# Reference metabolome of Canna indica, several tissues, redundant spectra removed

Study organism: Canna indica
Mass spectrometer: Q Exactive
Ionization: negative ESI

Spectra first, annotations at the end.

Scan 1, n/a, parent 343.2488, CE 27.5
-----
* 57.034; 1
* 59.014; 3 = C2H3O2-
* 61.988; 1
* 69.035; 1 = C4H5O-
* 83.050; 1 = C5H7O-
* 97.066; 1
* 99.075; 1
* 99.081; 7 = C6H11O-
* 121.102; 2 = C9H13-
* 125.097; 4 = C8H13O-
* 137.097; 2 = C9H13O-
* 139.113; 1 = C9H15O-
* 149.133; 1
* 165.128; 1
* 167.108; 1 = C10H15O2-
* 171.103; 20 = C9H15O3-
* 172.106; 1
* 175.111; 1
* 193.123; 12
* 194.127; 1
* 201.113; 2 = C10H17O4-
* 211.134; 3 = C12H19O3-
* 213.113; 2
* 215.129; 1 = C11H19O4-
* 225.149; 17 = C13H21O3-
* 226.153; 1
* 243.160; 7
* 293.212; 2
* 299.203; 1
* 307.191; 1
* 325.237; 1
* 343.249; 100 = C19H35O5- precursor
-----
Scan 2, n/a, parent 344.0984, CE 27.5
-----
* 59.014; 66 = C2H3O2-
* 61.988; 15
* 71.014; 34 = C3H3O2-
* 72.993; 3
* 85.030; 8 = C4H5O2-
* 89.024; 32 = C3H5O3-
* 92.051; 7 = C6H6N-
* 95.014; 3
* 101.024; 24 = C4H5O3-
* 108.045; 4 = C6H6NO-
* 113.025; 11 = C5H5O3-
* 119.035; 12 = C4H7O4-
* 120.046; 27 = C7H6NO-
* 122.061; 7 = C7H8NO-
* 136.040; 8 = C7H6NO2-
* 138.056; 40 = C7H8NO2-
* 164.035; 87 = C8H6NO3-
* 165.038; 5
* 180.067; 3
* 300.108; 18
* 344.098; 100 = C14H18NO9- precursor
-----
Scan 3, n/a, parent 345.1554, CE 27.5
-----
* 58.006; 3
* 59.014; 54 = C2H3O2-
* 71.014; 28 = C3H3O2-
* 72.993; 5 = C2HO3-
* 73.029; 2
* 83.014; 2
* 85.029; 5 = C4H5O2-
* 87.009; 2
* 89.024; 30 = C3H5O3-
* 101.024; 22 = C4H5O3-
* 113.025; 11 = C5H5O3-
* 119.035; 12 = C4H7O4-
* 121.102; 38 = C9H13-
* 122.106; 2
* 135.045; 2
* 137.097; 9 = C9H13O-
* 165.092; 64 = C10H13O2-
* 166.095; 4
* 183.102; 38 = C10H15O3-
* 345.155; 100 = C16H25O8- precursor
-----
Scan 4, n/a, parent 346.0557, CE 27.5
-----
* 61.988; 7
* 78.959; 54 = O3P- metaphosphate
* 96.970; 11 = H2O4P- dihydrogen phosphate
* 120.970; 5 = C2H2O4P-
* 134.047; 33
* 204.000; 3
* 211.001; 100
* 212.005; 4
* 346.056; 13 = C10H13N5O7P- precursor
-----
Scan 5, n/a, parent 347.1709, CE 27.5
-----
* 59.014; 46 = C2H3O2-
* 71.014; 25 = C3H3O2-
* 72.993; 5 = C2HO3-
* 79.957; 4
* 85.030; 5 = C4H5O2-
* 89.024; 23 = C3H5O3-
* 93.035; 3
* 101.024; 20 = C4H5O3-
* 108.022; 5
* 113.024; 10 = C5H5O3-
* 119.035; 13 = C4H7O4-
* 135.045; 5 = C8H7O2-
* 139.113; 6 = C9H15O-
* 153.055; 3
* 161.024; 7 = C9H5O3-
* 167.108; 90 = C10H15O2-
* 168.111; 5
* 173.045; 5 = C7H9O5-
* 179.035; 6 = C9H7O4-
* 185.118; 19 = C10H17O3-
* 347.171; 100 = C16H27O8- precursor
-----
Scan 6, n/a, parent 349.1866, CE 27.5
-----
* 59.014; 35 = C2H3O2-
* 71.014; 19 = C3H3O2-
* 72.993; 2
* 85.029; 3 = C4H5O2-
* 89.024; 14 = C3H5O3-
* 101.024; 12 = C4H5O3-
* 113.024; 7 = C5H5O3-
* 119.035; 5 = C4H7O4-
* 141.129; 28 = C9H17O-
* 169.123; 5 = C10H17O2-
* 187.134; 55 = C10H19O3-
* 188.137; 3
* 349.186; 100 = C16H29O8- precursor
-----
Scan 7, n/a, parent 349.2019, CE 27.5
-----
* 59.014; 1 = C2H3O2-
* 61.988; 1
* 161.024; 2 = C9H5O3-
* 219.139; 1 = C14H19O2-
* 301.181; 2
* 319.192; 1 = C19H27O4-
* 331.191; 1
* 349.202; 100 = C20H29O5- precursor
-----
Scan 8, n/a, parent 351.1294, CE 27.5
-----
* 59.014; 25 = C2H3O2-
* 61.988; 4
* 71.014; 13 = C3H3O2-
* 73.029; 5 = C3H5O2-
* 75.009; 3
* 85.030; 7 = C4H5O2-
* 89.024; 8 = C3H5O3-
* 93.035; 4
* 101.024; 7 = C4H5O3-
* 101.061; 15 = C5H9O2-
* 113.024; 10 = C5H5O3-
* 127.076; 100 = C7H11O2-
* 128.080; 5
* 133.029; 3
* 146.025; 5
* 160.040; 5
* 171.066; 82 = C8H11O4-
* 172.070; 4
* 173.045; 8 = C7H9O5-
* 307.134; 3
* 351.129; 70 = C14H23O10- precursor
-----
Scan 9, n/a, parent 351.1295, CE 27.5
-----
* 59.014; 19 = C2H3O2-
* 61.988; 5
* 71.014; 13 = C3H3O2-
* 72.993; 5 = C2HO3-
* 75.009; 15 = C2H3O3-
* 85.029; 17 = C4H5O2-
* 87.009; 7 = C3H3O3-
* 89.024; 3
* 95.014; 7 = C5H3O2-
* 99.009; 9 = C4H3O3-
* 101.061; 100 = C5H9O2-
* 102.064; 3
* 113.024; 22 = C5H5O3-
* 117.019; 3
* 122.061; 4
* 133.030; 5 = C8H5O2-
* 166.051; 4
* 173.046; 8 = C7H9O5-
* 249.062; 18 = C9H13O8-
* 289.120; 4
* 307.130; 7
* 333.117; 4
* 351.129; 82 = C14H23O10- precursor
-----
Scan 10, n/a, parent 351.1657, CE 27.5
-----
* 59.014; 100 = C2H3O2-
* 71.014; 3
* 99.045; 11 = C5H7O2-
* 135.045; 5 = C8H7O2-
* 161.024; 7 = C9H5O3-
* 181.050; 4 = C9H9O4-
-----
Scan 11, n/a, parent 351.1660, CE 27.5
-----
* 59.014; 100 = C2H3O2-
* 133.030; 5 = C8H5O2-
* 135.045; 4 = C8H7O2-
* 161.024; 8 = C9H5O3-
* 173.045; 5 = C7H9O5-
-----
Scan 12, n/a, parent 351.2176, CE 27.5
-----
* 57.034; 2 = C3H5O-
* 59.014; 3 = C2H3O2-
* 61.988; 1
* 67.019; 1 = C4H3O-
* 72.993; 1 = C2HO3-
* 81.034; 6 = C5H5O-
* 83.050; 1 = C5H7O-
* 85.029; 1 = C4H5O2-
* 93.035; 1 = C6H5O-
* 95.050; 1 = C6H7O-
* 97.066; 1 = C6H9O-
* 99.045; 1 = C5H7O2-
* 109.029; 1 = C6H5O2-
* 121.030; 1 = C7H5O2-
* 123.045; 8 = C7H7O2-
* 133.029; 2 = C8H5O2-
* 135.045; 8 = C8H7O2-
* 136.048; 1
* 137.097; 1
* 145.029; 1 = C9H5O2-
* 149.024; 1
* 161.024; 3 = C9H5O3-
* 167.035; 1 = C8H7O4-
* 167.108; 1 = C10H15O2-
* 173.046; 1 = C7H9O5-
* 179.035; 8 = C9H7O4-
* 180.038; 1
* 211.025; 1
* 257.191; 1 = C18H25O-
* 267.066; 3
* 268.069; 1
* 287.202; 1
* 307.191; 1
* 307.228; 1 = C19H31O3-
* 311.055; 1
* 351.217; 100 = C20H31O5- precursor
-----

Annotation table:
1 (343.2488): Ion C19H35O5-, likely [M-H]- of C19H36O5; structure open. Likely class: Fatty Acyls. Confidence 0.99.
Possible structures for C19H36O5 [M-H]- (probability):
9,13-dihydroxy-12-methoxyoctadec-10-enoic acid, CCCCCC(O)C(C=CC(O)CCCCCCCC(=O)O)OC, p=0.30
9,13-dihydroxy-10-methoxyoctadec-11-enoic acid, CCCCCC(O)C=CC(OC)C(O)CCCCCCCC(=O)O, p=0.05
12,13-dihydroxy-11-methoxy-9-octadecenoic acid, CCCCCC(O)C(O)C(C=CCCCCCCCC(=O)O)OC, p=0.04
none of these, p=0.61
2 (344.0984): The ion is C14H18NO9-. Confidence 1.00.
3 (345.1554): Ion C16H25O8-, likely [M-H]- of C16H26O8; structure open.
4 (346.0557): [M-H]-, C10H14N5O7P, C(O)C1OC(n2cnc3c(N)ncnc32)C(O)C1OP(=O)(O)O, 3'-AMP [level 2]. Belongs to Nucleosides, nucleotides, and analogues / Ribonucleoside 3'-phosphates.
5 (347.1709): Ion C16H27O8-, likely [M-H]- of C16H28O8; structure open. Confidence 0.97.
6 (349.1866): Ion C16H29O8-, likely [M-H]- of C16H30O8; structure open. Likely class: Fatty Acyls.
Possible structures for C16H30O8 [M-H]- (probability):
CCCCCCCCC(OC1OC(CO)C(O)C(O)C1O)C(=O)O (in silico), p=0.16
none of these, p=0.84
7 (349.2019): The ion is C20H29O5-.
8 (351.1294): Ion C14H23O10-, likely [M-H]- of C14H24O10; structure open. Likely class: Fatty Acyls.
Possible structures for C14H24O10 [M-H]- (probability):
Dactylorhin C, CC(C)CC(CC(=O)O)(OC1OC(CO)C(O)C(O)C1O)C(=O)O, p=0.10
none of these, p=0.90
9 (351.1295): Ion C14H23O10-, likely [M-H]- of C14H24O10; structure open.
10 (351.1657): The ion is C15H27O9-.
11 (351.1660): The ion is C15H27O9-.
12 (351.2176): The ion is C20H31O5-.
